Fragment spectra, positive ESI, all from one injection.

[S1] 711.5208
[319.226, 21][C20H31O3+] [320.229, 5] [357.279, 100][C24H37O2+] [358.282, 27] [359.285, 4]
Interpretation: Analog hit: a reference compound | CC(CCC(=O)OC(=O)CCC(C)C1CCC2C3C(O)CC4CC(O)CCC4(C)C3CCC12C)C1CCC2C3C(O)CC4CC(O)CCC4(C)C3CCC12C | [M+H]+ | delta -56.0626 | -C4H8. Likely C44H70O7, observed as [M+H]+. The scaffold is a hypothesis. RT 356 s.

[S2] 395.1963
[97.065, 8][C6H9O+] [107.049, 46][C7H7O+] [152.070, 11][C8H10NO2+] [165.090, 7] [195.091, 6][C13H11N2+] [229.131, 57] [230.134, 12] [271.143, 6][C16H19N2O2+ (C7H8O2 lost)] [272.134, 6] [288.151, 9] [289.155, 100][C16H21N2O3+ (C7H6O lost)] [290.160, 14] [321.162, 7] [335.179, 7]
Interpretation: Ion C23H27N2O4+, likely [M+H]+ of C23H26N2O4; structure open. (p = 0.95). RT 300 s.

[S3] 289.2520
[93.071, 66] [95.086, 63][C7H11+ (C13H22O lost)] [105.071, 51] [107.086, 71][C8H11+ (C12H22O lost)] [109.102, 88][C8H13+ (C12H20O lost)] [119.085, 56][C9H11+ (C11H22O lost)] [121.101, 100][C9H13+ (C11H20O lost)] [123.117, 41][C9H15+ (C11H18O lost)] [133.101, 46][C10H13+ (C10H20O lost)] [135.117, 57][C10H15+ (C10H18O lost)] [147.116, 47][C11H15+ (C9H18O lost)] [149.132, 94][C11H17+ (C9H16O lost)] [159.117, 41][C12H15+ (C8H18O lost)] [161.132, 54][C12H17+ (C8H16O lost)]
Interpretation: The ion is C20H33O+. (p = 1.00). RT 400 s.

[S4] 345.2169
[146.060, 31][C9H8NO+ (C11H21NO2 lost)] [147.055, 18][C8H7N2O+ (C12H22O2 lost)] [161.070, 13][C9H9N2O+ (C11H20O2 lost)] [162.055, 9][C9H8NO2+ (C11H21NO lost)] [172.039, 7][C10H6NO2+ (C10H23NO lost)] [184.076, 18][C12H10NO+ (C8H19NO2 lost)] [187.086, 9][C11H11N2O+ (C9H18O2 lost)] [206.068, 20][C10H10N2O3+•] [216.065, 8][C12H10NO3+ (C8H19N lost)] [219.075, 22] [284.201, 39][C19H26NO+ (CH3NO2 lost)] [285.196, 100][C18H25N2O+ (C2H4O2 lost)] [286.199, 16] [345.217, 43][precursor]
Interpretation: Ion C20H29N2O3+, likely [M+H]+ of C20H28N2O3; structure open. (p = 0.85). RT 322 s.

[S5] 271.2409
[81.072, 64] [105.070, 80][C8H9+ (C12H22 lost)] [107.086, 72][C8H11+ (C12H20 lost)] [109.102, 68] [119.086, 92][C9H11+ (C11H20 lost)] [121.101, 58][C9H13+ (C11H18 lost)] [133.102, 65][C10H13+ (C10H18 lost)] [145.101, 62][C11H13+ (C9H18 lost)] [147.117, 70][C11H15+ (C9H16 lost)] [149.132, 59][C11H17+ (C9H14 lost)] [159.116, 100][C12H15+ (C8H16 lost)] [161.132, 69][C12H17+ (C8H14 lost)] [201.163, 71][C15H21+ (C5H10 lost)] [271.242, 86][precursor]
Interpretation: The ion is C20H31+. (p = 1.00). RT 400 s.

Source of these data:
Organism or sample type: Homo sapiens
Instrument: maXis
Preparation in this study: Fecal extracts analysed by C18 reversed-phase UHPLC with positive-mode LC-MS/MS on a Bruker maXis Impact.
Study design: Human fecal samples were collected at baseline and after ketone supplementation added to a ketogenic diet. The untargeted metabolomics design compares the same participants before and after supplementation.
Treatment: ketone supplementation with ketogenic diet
Time: post supplementation
Material: feces
Method: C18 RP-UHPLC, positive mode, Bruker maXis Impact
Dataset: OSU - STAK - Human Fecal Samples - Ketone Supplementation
